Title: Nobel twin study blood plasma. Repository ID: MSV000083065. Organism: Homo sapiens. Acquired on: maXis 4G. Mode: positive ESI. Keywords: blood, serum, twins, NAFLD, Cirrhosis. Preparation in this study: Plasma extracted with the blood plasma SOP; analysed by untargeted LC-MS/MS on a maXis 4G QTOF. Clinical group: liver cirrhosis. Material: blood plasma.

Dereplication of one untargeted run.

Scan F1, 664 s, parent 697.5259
697.5249 (999, C37H75N2NaO6P+ (precursor)), 514.4595 (585), 638.4498 (288, C34H66NNaO6P+ (C3H9N lost)), 515.4656 (212), 146.9806 (199, C2H5NaO4P+), 639.4492 (138), 86.0947 (71), 184.0699 (64), 164.9926 (47), 516.4619 (26), 236.2352 (21), 280.2585 (20), 474.4758 (19), 640.4166 (19), 514.3949 (18), 288.1271 (18), 653.4046 (18), 491.2166 (15), 518.3348 (15), 475.4946 (14), 121.1017 (14), 337.2063 (13), 640.4525 (13), 557.4910 (13), 593.8162 (13), 238.2350 (12), 671.4250 (12)
Result: Lipid SM 32:1;O2 (C37H75N2O6P, [M+Na]+); chains and positions are not fixed.

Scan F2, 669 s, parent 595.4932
577.4821 (999, C36H65O5+ (H2O lost)), 559.4734 (872), 578.4879 (537, C36H66O5+•), 391.3566 (496, C26H47O2+), 435.3486 (484), 560.4783 (407), 139.1120 (296, C9H15O+), 405.3696 (255, C27H49O2+), 375.3613 (242, C26H47O+), 279.2309 (212, C18H31O2+), 121.1003 (189, C9H13+), 203.1293 (181), 436.3524 (178), 95.0847 (154, C7H11+), 185.1173 (149, C10H17O3+), 169.1219 (141, C10H17O2+), 579.4929 (132), 392.3597 (130), 403.3584 (129), 123.1155 (114, C9H15+), 97.1003 (104, C7H13+), 393.3690 (103), 147.1161 (101, C11H15+), 263.2353 (99, C18H31O+), 135.1175 (98), 265.2183 (97), 133.1020 (87), 175.1498 (85)
Result: Ion formula C36H67O6+; adduct and structure open.

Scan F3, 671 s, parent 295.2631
263.2364 (999, C18H31O+ (CH4O lost)), 295.2654 (373, C19H35O2+ (precursor)), 245.2250 (341, C18H29+ (CH6O2 lost)), 83.0854 (333, C6H11+), 109.1011 (266, C8H13+), 95.0845 (218, C7H11+), 147.1157 (218, C11H15+), 179.1417 (193, C12H19O+), 97.1014 (171, C7H13+), 111.1143 (149), 163.1490 (143), 264.2390 (135), 121.1004 (130, C9H13+), 133.0999 (122, C10H13+), 125.0968 (114), 175.1469 (113), 149.1304 (112), 143.1090 (104), 119.0859 (95, C9H11+), 207.1739 (94, C14H23O+ (C5H12O lost)), 91.0537 (91, C7H7+), 125.1346 (90), 81.0692 (89, C6H9+), 211.1703 (85), 179.1771 (84), 246.2301 (83), 98.1012 (79), 161.1305 (76)
Result: Ion formula C19H35O2+; adduct and structure open.

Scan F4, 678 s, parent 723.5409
723.5389 (999, C39H77N2NaO6P+ (precursor)), 184.0728 (921), 540.4732 (627), 664.4702 (217), 541.4774 (203), 146.9810 (189, C2H5NaO4P+), 720.5577 (105), 86.0963 (96, C5H12N+), 124.9983 (82, C4HN2O3+), 542.4813 (75), 280.2639 (70), 720.6181 (68), 665.4684 (65), 186.0741 (65), 721.5751 (52), 500.4803 (52), 359.2615 (50), 666.4736 (48), 185.0751 (41), 335.2661 (37, C18H36N2NaO2+), 261.2294 (33), 233.0465 (31), 578.5191 (30), 281.2652 (29), 360.2779 (28), 121.0979 (26), 541.6531 (26), 203.1052 (25)
Result: Ion formula C39H77N2NaO6P+; adduct and structure open.

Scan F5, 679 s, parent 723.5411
723.5425 (999, C39H77N2NaO6P+ (precursor)), 184.0719 (960), 540.4760 (698, C36H62NO2+), 720.5571 (183), 664.4653 (178, C36H68NNaO6P+ (C3H9N lost)), 541.4743 (141), 86.0951 (127, C5H12N+), 721.5578 (119), 124.9966 (62), 665.4726 (58), 146.9809 (53, C2H5NaO4P+), 281.2653 (45), 666.4629 (38), 500.4806 (36), 280.2634 (33), 548.4930 (32), 131.0831 (32), 542.4819 (29), 130.0553 (26), 579.5153 (25), 719.5938 (25), 167.1040 (24), 185.0761 (24), 140.9882 (23), 173.1255 (23), 298.0408 (23), 582.4897 (23), 335.2661 (23)
Result: Ion formula C39H77N2NaO6P+; adduct and structure open.
